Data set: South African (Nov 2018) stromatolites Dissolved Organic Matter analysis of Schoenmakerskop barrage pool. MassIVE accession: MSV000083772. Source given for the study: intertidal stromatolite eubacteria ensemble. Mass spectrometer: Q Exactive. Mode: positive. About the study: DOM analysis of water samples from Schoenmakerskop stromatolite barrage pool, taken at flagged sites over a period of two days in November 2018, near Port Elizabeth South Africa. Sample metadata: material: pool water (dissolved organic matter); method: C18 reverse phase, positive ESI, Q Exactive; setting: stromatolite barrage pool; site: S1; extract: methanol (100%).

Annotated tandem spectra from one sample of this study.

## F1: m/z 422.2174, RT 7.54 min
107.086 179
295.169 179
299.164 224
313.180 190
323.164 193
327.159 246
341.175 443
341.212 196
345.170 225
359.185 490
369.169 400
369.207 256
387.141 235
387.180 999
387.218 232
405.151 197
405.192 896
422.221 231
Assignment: Ion C22H32NO7+, likely [M+NH4]+ of C22H28O7; structure open. Estimated probability 0.94.
Fragment ions: 107.086 C8H11+ | 295.169 C20H23O2+ | 299.164 C19H23O3+ | 313.180 C20H25O3+ | 323.164 C21H23O3+ | 327.159 C20H23O4+ | 341.175 C21H25O4+ | 345.170 C20H25O5+ | 359.185 C21H27O5+ | 369.169 C22H25O5+ | 387.180 C22H27O6+ | 405.192 C22H29O7+ | 422.221 precursor

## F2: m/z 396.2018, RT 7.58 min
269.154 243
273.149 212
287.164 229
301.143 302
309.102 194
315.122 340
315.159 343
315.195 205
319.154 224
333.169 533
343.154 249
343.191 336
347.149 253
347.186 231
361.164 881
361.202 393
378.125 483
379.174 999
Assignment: Ion C20H30NO7+, likely [M+NH4]+ of C20H26O7; structure open. Estimated probability 0.97.
Fragment ions: 269.154 C18H21O2+ | 273.149 C17H21O3+ | 287.164 C18H23O3+ | 301.143 C18H21O4+ | 315.122 C18H19O5+ | 315.159 C19H23O4+ | 319.154 C18H23O5+ | 333.169 C19H25O5+ | 343.154 C20H23O5+ | 347.149 C19H23O6+ | 361.164 C20H25O6+ | 379.174 C20H27O7+

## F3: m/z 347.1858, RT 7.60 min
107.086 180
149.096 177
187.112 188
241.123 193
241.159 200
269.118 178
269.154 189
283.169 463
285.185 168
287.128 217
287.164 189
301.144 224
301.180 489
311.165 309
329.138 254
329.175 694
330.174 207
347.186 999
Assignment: Ion formula C20H27O5+; adduct and structure open. Estimated probability 1.00.
Fragment ions: 107.086 C8H11+ | 149.096 C10H13O+ | 187.112 C13H15O+ | 241.123 C16H17O2+ | 241.159 C17H21O+ | 269.118 C17H17O3+ | 269.154 C18H21O2+ | 283.169 C19H23O2+ | 285.185 C19H25O2+ | 287.128 C17H19O4+ | 287.164 C18H23O3+ | 301.144 C18H21O4+ | 301.180 C19H25O3+ | 311.165 C20H23O3+ | 329.175 C20H25O4+ | 347.186 precursor

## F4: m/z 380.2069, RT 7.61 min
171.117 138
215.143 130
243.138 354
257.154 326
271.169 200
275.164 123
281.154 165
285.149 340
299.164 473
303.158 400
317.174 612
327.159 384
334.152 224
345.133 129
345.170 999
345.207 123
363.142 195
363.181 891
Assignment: Ion C20H30NO6+, likely [M+NH4]+ of C20H26O6; structure open. Estimated probability 0.96.
Fragment ions: 171.117 C13H15+ | 215.143 C15H19O+ | 243.138 C16H19O2+ | 257.154 C17H21O2+ | 271.169 C18H23O2+ | 275.164 C17H23O3+ | 281.154 C19H21O2+ | 285.149 C18H21O3+ | 299.164 C19H23O3+ | 303.158 C18H23O4+ | 317.174 C19H25O4+ | 327.159 C20H23O4+ | 345.170 C20H25O5+ | 363.181 C20H27O6+

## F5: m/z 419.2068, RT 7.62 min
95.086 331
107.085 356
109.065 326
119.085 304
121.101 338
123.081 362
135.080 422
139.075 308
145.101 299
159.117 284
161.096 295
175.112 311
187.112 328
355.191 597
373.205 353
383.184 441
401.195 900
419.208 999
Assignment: Ion formula C23H31O7+; adduct and structure open. Estimated probability 1.00.
Fragment ions: 95.086 C7H11+ | 107.085 C8H11+ | 109.065 C7H9O+ | 119.085 C9H11+ | 121.101 C9H13+ | 123.081 C8H11O+ | 135.080 C9H11O+ | 139.075 C8H11O2+ | 145.101 C11H13+ | 159.117 C12H15+ | 161.096 C11H13O+ | 175.112 C12H15O+ | 187.112 C13H15O+ | 355.191 C22H27O4+ | 401.195 C23H29O6+ | 419.208 precursor

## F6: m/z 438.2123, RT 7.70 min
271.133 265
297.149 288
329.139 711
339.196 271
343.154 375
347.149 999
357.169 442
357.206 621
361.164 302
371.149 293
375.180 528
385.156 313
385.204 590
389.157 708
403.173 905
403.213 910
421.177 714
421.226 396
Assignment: Ion C22H32NO8+, likely [M+NH4]+ of C22H28O8; structure open. Estimated probability 0.92.
Fragment ions: 271.133 C17H19O3+ | 297.149 C19H21O3+ | 329.139 C19H21O5+ | 343.154 C20H23O5+ | 347.149 C19H23O6+ | 357.169 C21H25O5+ | 361.164 C20H25O6+ | 371.149 C21H23O6+ | 375.180 C21H27O6+

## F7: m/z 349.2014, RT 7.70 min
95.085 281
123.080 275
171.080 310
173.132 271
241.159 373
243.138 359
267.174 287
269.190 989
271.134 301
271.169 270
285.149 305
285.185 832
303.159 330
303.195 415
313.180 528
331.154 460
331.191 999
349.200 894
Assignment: Ion formula C20H29O5+; adduct and structure open. Estimated probability 1.00.
Fragment ions: 95.085 C7H11+ | 123.080 C8H11O+ | 171.080 C12H11O+ | 173.132 C13H17+ | 241.159 C17H21O+ | 243.138 C16H19O2+ | 267.174 C19H23O+ | 269.190 C19H25O+ | 271.134 C17H19O3+ | 271.169 C18H23O2+ | 285.149 C18H21O3+ | 285.185 C19H25O2+ | 303.159 C18H23O4+ | 303.195 C19H27O3+ | 313.180 C20H25O3+ | 331.191 C20H27O4+ | 349.200 precursor

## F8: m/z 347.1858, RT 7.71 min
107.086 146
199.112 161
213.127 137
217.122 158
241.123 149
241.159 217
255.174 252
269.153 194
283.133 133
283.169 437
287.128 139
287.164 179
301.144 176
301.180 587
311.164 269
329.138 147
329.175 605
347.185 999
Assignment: Ion formula C20H27O5+; adduct and structure open. Estimated probability 1.00.
Fragment ions: 107.086 C8H11+ | 199.112 C14H15O+ | 213.127 C15H17O+ | 217.122 C14H17O2+ | 241.123 C16H17O2+ | 241.159 C17H21O+ | 255.174 C18H23O+ | 269.153 C18H21O2+ | 283.133 C18H19O3+ | 283.169 C19H23O2+ | 287.128 C17H19O4+ | 287.164 C18H23O3+ | 301.144 C18H21O4+ | 301.180 C19H25O3+ | 311.164 C20H23O3+ | 329.175 C20H25O4+ | 347.185 precursor

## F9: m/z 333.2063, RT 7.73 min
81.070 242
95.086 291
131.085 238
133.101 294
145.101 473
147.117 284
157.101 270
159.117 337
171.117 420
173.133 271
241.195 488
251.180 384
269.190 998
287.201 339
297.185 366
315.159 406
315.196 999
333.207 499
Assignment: Ion formula C20H29O4+; adduct and structure open. Estimated probability 1.00.
Fragment ions: 81.070 C6H9+ | 95.086 C7H11+ | 131.085 C10H11+ | 133.101 C10H13+ | 145.101 C11H13+ | 147.117 C11H15+ | 157.101 C12H13+ | 159.117 C12H15+ | 171.117 C13H15+ | 173.133 C13H17+ | 241.195 C18H25+ | 251.180 C19H23+ | 269.190 C19H25O+ | 287.201 C19H27O2+ | 297.185 C20H25O2+ | 315.196 C20H27O3+ | 333.207 precursor

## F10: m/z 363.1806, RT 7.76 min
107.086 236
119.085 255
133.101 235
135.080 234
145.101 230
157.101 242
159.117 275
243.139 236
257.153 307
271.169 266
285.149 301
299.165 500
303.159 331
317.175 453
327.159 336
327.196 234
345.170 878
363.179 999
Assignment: Ion formula C20H27O6+; adduct and structure open. Estimated probability 1.00.
Fragment ions: 107.086 C8H11+ | 119.085 C9H11+ | 133.101 C10H13+ | 135.080 C9H11O+ | 145.101 C11H13+ | 157.101 C12H13+ | 159.117 C12H15+ | 243.139 C16H19O2+ | 257.153 C17H21O2+ | 271.169 C18H23O2+ | 285.149 C18H21O3+ | 299.165 C19H23O3+ | 303.159 C18H23O4+ | 317.175 C19H25O4+ | 327.159 C20H23O4+ | 345.170 C20H25O5+ | 363.179 precursor

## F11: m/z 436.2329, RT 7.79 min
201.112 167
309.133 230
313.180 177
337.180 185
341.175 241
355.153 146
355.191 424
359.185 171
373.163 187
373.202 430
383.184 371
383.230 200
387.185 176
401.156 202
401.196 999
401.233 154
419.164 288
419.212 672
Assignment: Ion C23H34NO7+, likely [M+NH4]+ of C23H30O7; structure open. Estimated probability 0.93.
Fragment ions: 201.112 C10H17O4+ | 309.133 C16H21O6+ | 313.180 C20H25O3+ | 337.180 C22H25O3+ | 341.175 C21H25O4+ | 355.191 C22H27O4+ | 359.185 C21H27O5+ | 373.202 C22H29O5+ | 383.230 C20H33NO6+• | 401.196 C23H29O6+

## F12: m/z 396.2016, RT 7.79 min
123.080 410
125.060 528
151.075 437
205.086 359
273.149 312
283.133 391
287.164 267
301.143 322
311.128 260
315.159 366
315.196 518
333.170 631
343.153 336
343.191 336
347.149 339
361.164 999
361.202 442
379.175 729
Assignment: Ion C20H30NO7+, likely [M+NH4]+ of C20H26O7; structure open. Estimated probability 0.94.
Fragment ions: 123.080 C8H11O+ | 125.060 C7H9O2+ | 151.075 C9H11O2+ | 205.086 C12H13O3+ | 273.149 C17H21O3+ | 283.133 C18H19O3+ | 287.164 C18H23O3+ | 301.143 C18H21O4+ | 311.128 C19H19O4+ | 315.159 C19H23O4+ | 333.170 C19H25O5+ | 343.153 C20H23O5+ | 347.149 C19H23O6+ | 361.164 C20H25O6+ | 379.175 C20H27O7+
